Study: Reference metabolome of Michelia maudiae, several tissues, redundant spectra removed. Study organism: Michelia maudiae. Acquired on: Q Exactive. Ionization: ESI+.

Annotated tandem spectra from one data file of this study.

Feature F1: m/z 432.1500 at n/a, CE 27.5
strong (>30%): 138.055 [C7H8NO2+]
medium (5-30%): 57.034 [C3H5O+] 70.066 73.029 [C3H5O2+] 85.029 [C4H5O2+] 97.029 [C5H5O2+] 115.039 120.045 121.052
weak (<5%): 69.034 [C4H5O+] 131.049 149.060 260.103 300.108
Annotation: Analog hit: Bungeiside C | CC(=O)c1ccc(OC2OC(COC3OCC(O)C(O)C3O)C(O)C(O)C2O)cc1 | [M+H]+ | delta +0.9952 | +N -CH. So [M+H]+ of C18H25NO11. The scaffold is a hypothesis.

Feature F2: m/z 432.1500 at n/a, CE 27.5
strong (>30%): 138.055 [C7H8NO2+]
medium (5-30%): 73.029 [C3H5O2+] 120.045 121.052
weak (<5%): 57.034 [C3H5O+] 69.034 [C4H5O+] 85.029 [C4H5O2+] 97.029 [C5H5O2+] 111.044 115.039 300.108
Annotation: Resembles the [M+H]+ spectrum of Bungeiside C (CC(=O)c1ccc(OC2OC(COC3OCC(O)C(O)C3O)C(O)C(O)C2O)cc1, m/z 431.1548); the precursor differs by +N -CH. So [M+H]+ of C18H25NO11. The link is tentative.

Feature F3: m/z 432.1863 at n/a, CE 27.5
strong (>30%): 121.065 [C8H9O+]
medium (5-30%): 73.029 [C3H5O2+] 85.029 [C4H5O2+] 138.091 [C8H12NO+] 300.144 [C14H22NO6+] 432.187 [C19H30NO10+ precursor]
weak (<5%): 57.034 [C3H5O+] 69.034 91.055 93.070 [C7H9+] 97.029 103.055 115.039
Annotation: Ion formula C19H30NO10+; adduct and structure open.

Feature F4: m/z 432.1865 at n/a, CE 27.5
strong (>30%): 121.065 [C8H9O+] 300.144 [C14H22NO6+]
medium (5-30%): 73.029 [C3H5O2+] 85.029 [C4H5O2+] 93.070 [C7H9+] 138.091 [C8H12NO+] 432.187 [C19H30NO10+ precursor]
weak (<5%): 57.034 [C3H5O+] 69.034 91.055 97.029 103.054 115.039 414.176
Annotation: Ion formula C19H30NO10+; adduct and structure open.

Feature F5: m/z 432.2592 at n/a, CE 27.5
strong (>30%): 133.101 [C10H13+] 173.133 [C13H17+] 191.143 [C13H19O+] 209.154 [C13H21O2+]
medium (5-30%): 85.029 [C4H5O2+] 93.070 [C7H9+] 95.086 [C7H11+] 107.050 [C7H7O+] 121.101 [C9H13+] 131.086 [C10H11+] 149.096 [C10H13O+] 151.112 [C10H15O+] 253.085 271.097
Annotation: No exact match. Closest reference: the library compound, CC(=O)CCC1=C(C)C(OC2OC(CO)C(O)C(O)C2O)C(O)CC1(C)C ([M+NH4]+ 406.2435), shifted by +26.0157 (+C2H2). So [M+NH4]+ of C21H34O8. Treat the relationship as a lead only.

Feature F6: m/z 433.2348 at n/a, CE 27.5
strong (>30%): 67.055 [C5H7+] 79.055 [C6H7+] 81.071 [C6H9+] 93.070 [C7H9+] 95.086 [C7H11+] 98.985 [H4O4P+] 107.086 [C8H11+] 109.101 [C8H13+] 261.221 [C18H29O+] 335.258 [C21H35O3+ (H3PO4 lost)]
medium (5-30%): 91.055 [C7H7+] 121.101 [C9H13+] 135.117 [C10H15+] 147.044 [C9H7O2+]
Annotation: C21H38O7P+; most likely C21H37O7P as [M+H]+. No structure assigned. Likely class: Glycerophospholipids.

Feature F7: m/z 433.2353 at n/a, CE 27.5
strong (>30%): 67.055 [C5H7+] 81.071 [C6H9+] 93.070 [C7H9+] 95.086 [C7H11+] 98.985 [H4O4P+] 261.221 [C18H29O+] 335.258 [C21H35O3+ (H3PO4 lost)]
medium (5-30%): 79.055 [C6H7+] 91.055 [C7H7+] 105.070 [C8H9+] 107.086 [C8H11+] 121.101 [C9H13+] 135.117 [C10H15+] 243.211 [C18H27+]
Annotation: C21H38O7P+; most likely C21H37O7P as [M+H]+. No structure assigned.

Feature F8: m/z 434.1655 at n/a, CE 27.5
strong (>30%): 69.034 [C4H5O+] 85.029 [C4H5O2+] 107.049 [C7H7O+] 127.039 [C6H7O3+]
medium (5-30%): 81.034 [C5H5O+] 97.029 [C5H5O2+] 99.044 [C5H7O2+] 109.029 [C6H5O2+] 124.040 145.049 [C6H9O4+] 151.075 [C9H11O2+] 231.050 [C9H11O7+] 255.101 [C16H15O3+] 272.128 [C16H18NO3+]
Annotation: Ion formula C18H28NO11+; adduct and structure open.

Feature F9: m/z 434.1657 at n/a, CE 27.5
strong (>30%): 123.044 [C7H7O2+]
medium (5-30%): 95.050 [C6H7O+]
weak (<5%): 57.034 69.034 73.029 [C3H5O2+] 85.029 97.029 107.050 [C7H7O+] 115.039 121.065
Annotation: C18H28NO11+; most likely C18H24O11 as [M+NH4]+. No structure assigned.
Ranked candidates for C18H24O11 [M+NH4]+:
- Paeonicluside, O=Cc1ccccc1OC1OC(COC2OCC(O)C(O)C2O)C(O)C(O)C1O, p=0.25
- O=Cc1ccc(OC2OC(COC3OCC(O)C(O)C3O)C(O)C(O)C2O)cc1 (in silico), p=0.11
- something else, p=0.64

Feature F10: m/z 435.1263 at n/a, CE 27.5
strong (>30%): 435.126 [C19H24NaO10+ precursor]
medium (5-30%): 167.070 [C9H11O3+] 181.049 [C9H9O4+] 391.136 [C18H24NaO8+ (CO2 lost)]
weak (<5%): 85.029 [C4H5O2+] 107.049 [C7H7O+] 149.060 [C9H9O2+] 163.039 [C9H7O3+] 209.081 [C11H13O4+] 227.052 [C8H12NaO6+] 233.081 [C13H13O4+] 271.042 [C9H12NaO8+] 349.126 [C16H22NaO7+ (C3H2O3 lost)] 417.155
Annotation: C19H24NaO10+; most likely C19H24O10 as [M+Na]+. No structure assigned.
Ranked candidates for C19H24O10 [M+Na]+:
- C=CCc1ccc(OC2OC(COC(=O)CC(=O)O)C(O)C(O)C2O)c(OC)c1, p=0.22
- something else, p=0.78

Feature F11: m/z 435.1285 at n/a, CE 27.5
strong (>30%): 85.029 [C4H5O2+] 107.049 [C7H7O+] 139.039 [C7H7O3+]
medium (5-30%): 69.034 [C4H5O+] 95.050 [C6H7O+] 97.029 [C5H5O2+] 119.049 [C8H7O+] 123.044 [C7H7O2+] 147.044 [C9H7O2+] 151.039 [C8H7O3+] 163.039 [C9H7O3+] 245.081 [C14H13O4+] 257.081 [C15H13O4+] 273.076 [C15H13O5+]
Annotation: Ion formula C21H23O10+; adduct and structure open.

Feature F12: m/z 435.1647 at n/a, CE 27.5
strong (>30%): 85.029 [C4H5O2+] 163.039 [C9H7O3+] 167.070 [C9H11O3+] 181.049 [C9H9O4+] 233.081 [C13H13O4+] 417.155 [C22H25O8+ (H2O lost)] 435.163 [C22H27O9+ precursor]
medium (5-30%): 71.050 [C4H7O+] 107.050 [C7H7O+] 135.044 [C8H7O2+] 161.060 [C10H9O2+] 195.029 [C9H7O5+] 207.102 [C12H15O3+] 263.091 [C14H15O5+]
Annotation: C22H27O9+; most likely C22H26O9 as [M+H]+. No structure assigned. Likely class: Furanoid lignans.
Ranked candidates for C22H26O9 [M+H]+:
- Ciwujiatone, COc1cc(C(=O)C2COC(c3cc(OC)c(O)c(OC)c3)C2CO)cc(OC)c1O, p=0.45
- something else, p=0.55

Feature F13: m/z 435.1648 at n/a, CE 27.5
strong (>30%): 167.070 [C9H11O3+] 181.049 [C9H9O4+] 233.081 [C13H13O4+]
medium (5-30%): 65.039 [C5H5+] 79.055 [C6H7+] 107.049 [C7H7O+] 145.065 [C10H9O+] 171.065 [C8H11O4+] 172.052 187.075 [C12H11O2+] 263.092 [C14H15O5+] 387.143 [C21H23O7+ (CH4O2 lost)] 399.144 [C22H23O7+ (2 H2O lost)] 417.154 [C22H25O8+ (H2O lost)]
Annotation: C22H27O9+; most likely C22H26O9 as [M+H]+. No structure assigned. Likely class: Furanoid lignans.
Ranked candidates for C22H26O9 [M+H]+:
- Ciwujiatone, COc1cc(C(=O)C2COC(c3cc(OC)c(O)c(OC)c3)C2CO)cc(OC)c1O, p=0.49
- something else, p=0.51

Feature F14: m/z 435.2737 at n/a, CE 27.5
strong (>30%): 147.044 [C9H7O2+]
medium (5-30%): 55.055 [C4H7+] 67.055 [C5H7+] 69.071 [C5H9+] 81.071 [C6H9+] 83.086 [C6H11+] 91.055 [C7H7+] 95.086 [C7H11+] 97.101 [C7H13+] 119.049 [C8H7O+] 165.055 [C9H9O3+] 217.195 [C16H25+] 235.205 [C16H27O+] 253.216 [C16H29O2+]
Annotation: C25H39O6+; most likely C25H38O6 as [M+H]+. No structure assigned.

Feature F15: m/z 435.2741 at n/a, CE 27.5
strong (>30%): 147.044 [C9H7O2+]
medium (5-30%): 55.055 [C4H7+] 67.055 [C5H7+] 69.071 [C5H9+] 81.071 [C6H9+] 83.086 [C6H11+] 91.055 [C7H7+] 95.086 [C7H11+] 97.102 [C7H13+] 109.102 [C8H13+] 119.049 [C8H7O+] 217.195 [C16H25+] 235.206 [C16H27O+] 253.216 [C16H29O2+]
Annotation: C25H39O6+; most likely C25H38O6 as [M+H]+. No structure assigned.

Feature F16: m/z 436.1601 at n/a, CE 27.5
strong (>30%): 121.065 [C8H9O+]
medium (5-30%): 91.055 [C7H7+] 93.070 [C7H9+] 103.055 [C8H7+] 274.107 [C15H16NO4+] 436.160 [C21H26NO9+ precursor]
weak (<5%): 95.050
Annotation: Best ion formula, uncertain: C21H26NO9+.

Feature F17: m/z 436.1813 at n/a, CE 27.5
strong (>30%): 107.049 [C7H7O+]
weak (<5%): 57.034 69.034 73.029 [C3H5O2+] 85.029 97.029 115.039
Annotation: C18H30NO11+; most likely C18H26O11 as [M+NH4]+. No structure assigned.
Ranked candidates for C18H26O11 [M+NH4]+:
- OCc1ccccc1OC1OC(COC2OCC(O)(CO)C2O)C(O)C(O)C1O, p=0.07
- OCc1ccc(OC2OC(COC3OCC(O)(CO)C3O)C(O)C(O)C2O)cc1, p=0.07
- OCC1(O)COC(OCC2OC(OCc3ccc(O)cc3)C(O)C(O)C2O)C1O, p=0.06
- OCC1OC(OCc2ccc(O)cc2)C(O)C(O)C1(O)C1OCC(O)(CO)C1O, p=0.04
- something else, p=0.76

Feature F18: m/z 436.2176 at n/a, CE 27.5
strong (>30%): 69.034 [C4H5O+] 81.071 [C6H9+] 85.029 [C4H5O2+] 93.070 [C7H9+] 105.019 [C3H5O4+] 107.086 [C8H11+] 124.040 127.039 [C6H7O3+] 135.117 [C10H15+] 153.127 [C10H17O+] 163.039 [C9H7O3+] 164.043 231.050 [C9H11O7+]
medium (5-30%): 121.065 [C8H9O+]
Annotation: Ion formula C19H34NO10+; adduct and structure open.

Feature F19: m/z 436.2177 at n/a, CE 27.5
strong (>30%): 85.029 [C4H5O2+] 93.070 [C7H9+] 107.086 [C8H11+] 135.117 [C10H15+]
medium (5-30%): 69.034 [C4H5O+] 79.055 [C6H7+] 81.071 [C6H9+] 97.029 [C5H5O2+] 109.029 [C6H5O2+] 127.039 [C6H7O3+] 145.050 [C6H9O4+] 163.039 231.049 [C9H11O7+] 249.061 [C9H13O8+]
Annotation: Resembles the [M+NH4]+ spectrum of 2-(hydroxymethyl)-6-[4-(hydroxymethyl)-1-propan-2-ylcyclohex-3-en-1-yl]oxyoxane-3,4,5-triol (CC(C)C1(OC2OC(CO)C(O)C(O)C2O)CC=C(CO)CC1, m/z 350.2173); the precursor differs by +C3H2O3. Ion C19H34NO10+, neutral C19H30O10. Likely change: a malonyl group added. Treat the relationship as a lead only.

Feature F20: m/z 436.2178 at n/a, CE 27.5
strong (>30%): 85.029 [C4H5O2+] 93.070 [C7H9+] 107.086 [C8H11+] 135.117 [C10H15+]
medium (5-30%): 69.034 [C4H5O+] 81.071 [C6H9+] 87.008 95.086 [C7H11+] 97.029 [C5H5O2+] 109.029 [C6H5O2+] 127.039 [C6H7O3+] 145.050 [C6H9O4+] 153.127 [C10H17O+] 231.050 [C9H11O7+]
Annotation: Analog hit: 2-[(2E)-4-hydroxy-3,7-dimethylocta-2,6-dienoxy]-6-(hydroxymethyl)oxane-3,4,5-triol | CC(C)=CCC(O)C(C)=CCOC1OC(CO)C(O)C(O)C1O | [M+NH4]+ | delta +86.0004 | +C3H2O3. So [M+NH4]+ of C19H30O10. The scaffold is a hypothesis.

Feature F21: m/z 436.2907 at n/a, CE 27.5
strong (>30%): 81.071 [C6H9+] 107.086 [C8H11+] 119.086 [C9H11+] 135.117 [C10H15+] 147.044 [C9H7O2+] 153.127 [C10H17O+] 167.070 [C9H11O3+] 181.050 [C9H9O4+] 203.179 [C15H23+] 221.190 [C15H25O+]
medium (5-30%): 85.029 [C4H5O2+] 93.071 [C7H9+] 127.039 [C6H7O3+] 182.053
Annotation: C21H42NO8+; most likely C21H38O8 as [M+NH4]+. No structure assigned.

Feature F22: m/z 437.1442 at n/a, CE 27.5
strong (>30%): 107.050 [C7H7O+]
medium (5-30%): 154.131 181.050 [C9H9O4+] 193.050 [C10H9O4+] 235.060 [C12H11O5+] 287.091 [C16H15O5+] 317.102 [C17H17O6+] 341.102 [C19H17O6+ (C2H8O4 lost)] 353.101 [C20H17O6+ (CH8O4 lost)]
weak (<5%): 153.127 211.060 [C10H11O5+] 247.060 [C13H11O5+] 299.091 [C17H15O5+] 365.101
Annotation: Level 2: Nothofagin | C21H24O10 | [M+H]+ | O=C(CCc1ccc(O)cc1)c1c(O)cc(O)c(C2OC(CO)C(O)C(O)C2O)c1O The isomer Phloridzin (O=C(CCc1ccc(O)cc1)c1c(O)cc(O)cc1OC1OC(CO)C(O)C(O)C1O) fits about as well.

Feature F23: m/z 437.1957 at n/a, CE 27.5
strong (>30%): 81.071 [C6H9+] 121.029 [C7H5O2+] 137.133 [C10H17+]
medium (5-30%): 95.086 [C7H11+] 301.071 [C16H13O6+]
weak (<5%): 67.055 [C5H7+] 79.055 [C6H7+] 109.102 147.044 163.039 283.060 [C16H11O5+]
Annotation: Level 4: C26H29O6+.

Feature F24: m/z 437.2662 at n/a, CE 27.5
strong (>30%): 98.985 [H4O4P+] 155.010 [C3H8O5P+] 339.290 [C21H39O3+ (H3PO4 lost)]
medium (5-30%): 55.055 57.034 67.055 69.071 81.071 [C6H9+] 83.086 [C6H11+] 93.070 [C7H9+] 95.086 [C7H11+] 97.102 [C7H13+] 109.101 [C8H13+] 265.253 [C18H33O+]
Annotation: Tentative: LPA 18:1 (C21H41O7P, [M+H]+).

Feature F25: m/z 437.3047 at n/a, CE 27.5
strong (>30%): 81.071 [C6H9+] 95.086 [C7H11+] 137.132 [C10H17+]
medium (5-30%): 67.055 [C5H7+] 93.070 [C7H9+] 105.070 [C8H9+] 107.086 [C8H11+] 109.102 [C8H13+] 119.086 [C9H11+] 121.102 [C9H13+] 135.117 [C10H15+] 145.101 [C11H13+] 189.164 [C14H21+] 203.180 [C15H23+]
Annotation: Best ion formula, uncertain: C29H41O3+.

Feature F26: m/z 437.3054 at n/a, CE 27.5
strong (>30%): 81.071 [C6H9+] 95.086 [C7H11+] 137.133 [C10H17+]
medium (5-30%): 69.071 [C5H9+] 93.070 [C7H9+] 107.086 [C8H11+] 109.101 [C8H13+] 119.086 [C9H11+] 121.101 [C9H13+] 123.117 [C9H15+] 135.117 [C10H15+] 147.044 [C9H7O2+] 177.055 [C10H9O3+] 301.179 [C19H25O3+]
Annotation: Best ion formula, uncertain: C29H41O3+.

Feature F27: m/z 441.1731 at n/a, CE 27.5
strong (>30%): 441.173 [C19H30NaO10+ precursor]
medium (5-30%): 289.053 [C9H14NaO9+] 397.183 [C18H30NaO8+ (CO2 lost)]
weak (<5%): 70.066 93.070 [C7H9+] 185.042 [C6H10NaO5+] 193.120 [C10H18NaO2+] 203.053 [C6H12NaO6+] 227.052 243.171 245.063 [C8H14NaO7+] 271.042 [C9H12NaO8+] 355.173 [C16H28NaO7+ (C3H2O3 lost)] 423.163 [C19H28NaO9+ (H2O lost)]
Annotation: C19H30NaO10+; most likely C19H30O10 as [M+Na]+. No structure assigned.
Ranked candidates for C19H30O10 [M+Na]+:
- CC(C)C1=CC(OC2OC(COC(=O)CC(=O)O)C(O)C(O)C2O)C(C)(O)CC1, p=0.12
- C=CC(C)(O)CCC=C(C)COC1OC(COC(=O)CC(=O)O)C(O)C(O)C1O (in silico), p=0.08
- something else, p=0.80

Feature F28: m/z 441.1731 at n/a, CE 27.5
strong (>30%): 441.173 [C19H30NaO10+ precursor]
medium (5-30%): 289.053 [C9H14NaO9+] 397.183 [C18H30NaO8+ (CO2 lost)]
weak (<5%): 70.066 93.070 [C7H9+] 185.042 [C6H10NaO5+] 193.120 [C10H18NaO2+] 203.053 [C6H12NaO6+] 227.052 243.171 245.063 [C8H14NaO7+] 271.042 [C9H12NaO8+] 355.173 [C16H28NaO7+ (C3H2O3 lost)] 423.163 [C19H28NaO9+ (H2O lost)]
Annotation: C19H30NaO10+; most likely C19H30O10 as [M+Na]+. No structure assigned.
Ranked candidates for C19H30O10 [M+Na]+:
- CC(C)C1=CC(OC2OC(COC(=O)CC(=O)O)C(O)C(O)C2O)C(C)(O)CC1, p=0.12
- C=CC(C)(O)CCC=C(C)COC1OC(COC(=O)CC(=O)O)C(O)C(O)C1O (in silico), p=0.08
- something else, p=0.80

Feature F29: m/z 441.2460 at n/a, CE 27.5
strong (>30%): 441.246 [C21H38NaO8+ precursor]
medium (5-30%): 201.037 [C6H10NaO6+] 203.053 [C6H12NaO6+] 263.198 [C15H28NaO2+]
weak (<5%): 70.066 147.044 [C9H7O2+] 149.074 163.039 [C9H7O3+] 243.171 [C15H24NaO+] 261.183 [C15H26NaO2+] 289.052 355.173 [C16H28NaO7+ (C5H10O lost)] 397.182
Annotation: C21H38NaO8+; most likely C21H38O8 as [M+Na]+. No structure assigned.

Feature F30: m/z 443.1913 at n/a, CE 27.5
strong (>30%): 107.050 [C7H7O+] 135.081 [C9H11O+] 233.117 [C14H17O3+]
medium (5-30%): 159.117 [C12H15+] 163.039 [C9H7O3+] 172.089 173.096 [C12H13O+] 187.112 [C13H15O+] 199.112 [C14H15O+] 205.050 [C11H9O4+] 215.107 [C14H15O2+] 245.118 [C15H17O3+] 263.128 [C15H19O4+] 395.113
Annotation: C21H31O10+; most likely C21H30O10 as [M+H]+. No structure assigned.
Ranked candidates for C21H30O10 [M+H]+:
- CC(C=CC1(O)C(C)=CC(=O)CC1(C)COC1OC(CO)C(O)C(O)C1O)=CC(=O)O, p=0.09
- CC(C=CC1(O)C(COC2OC(CO)C(O)C(O)C2O)=CC(=O)CC1(C)C)=CC(=O)O, p=0.08
- something else, p=0.83

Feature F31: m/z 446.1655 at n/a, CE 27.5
strong (>30%): 69.034 [C4H5O+] 81.034 [C5H5O+] 85.029 [C4H5O2+] 87.008 [C3H3O3+] 97.029 [C5H5O2+] 105.019 [C3H5O4+] 109.029 [C6H5O2+] 127.039 [C6H7O3+] 145.050 [C6H9O4+] 159.029 [C6H7O5+] 181.086
medium (5-30%): 99.045 [C5H7O2+] 121.065 231.050 [C9H11O7+]
Annotation: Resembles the [M+NH4]+ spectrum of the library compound (Cc1cc(OC2OC(COC(=O)CC(=O)O)C(O)C(O)C2O)c(C(C)C)cc1O, m/z 432.1864); the precursor differs by +O -H2. Likely C19H24O11, observed as [M+NH4]+. Most simply CH2 oxidized to a carbonyl, position undetermined. Treat the relationship as a lead only.

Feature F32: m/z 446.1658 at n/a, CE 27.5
strong (>30%): 73.029 [C3H5O2+] 152.071 [C8H10NO2+]
medium (5-30%): 57.034 [C3H5O+] 61.029 [C2H5O2+] 69.034 [C4H5O+] 85.029 [C4H5O2+] 97.029 [C5H5O2+] 107.050 [C7H7O+] 115.039 [C5H7O3+] 127.039 [C6H7O3+] 135.068 [C8H9NO+•] 145.050 [C6H9O4+]
weak (<5%): 133.049 [C5H9O4+] 134.060 [C8H8NO+]
Annotation: C19H28NO11+; most likely C19H27NO11 as [M+H]+. No structure assigned.

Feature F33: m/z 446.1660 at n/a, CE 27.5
strong (>30%): 85.029 [C4H5O2+] 127.039 [C6H7O3+] 145.050 [C6H9O4+] 181.086
medium (5-30%): 55.019 [C3H3O+] 69.034 [C4H5O+] 81.034 [C5H5O+] 87.008 [C3H3O3+] 97.029 [C5H5O2+] 99.044 [C5H7O2+] 105.019 [C3H5O4+] 109.029 [C6H5O2+] 159.029 [C6H7O5+] 231.050 [C9H11O7+]
Annotation: Level 3: related to the [M+NH4]+ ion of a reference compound, Cc1cc(OC2OC(COC(=O)CC(=O)O)C(O)C(O)C2O)c(C(C)C)cc1O, with +O -H2 (+13.9793 Da). Likely C19H24O11, observed as [M+NH4]+. Most simply CH2 oxidized to a carbonyl, position undetermined. Treat the relationship as a lead only.
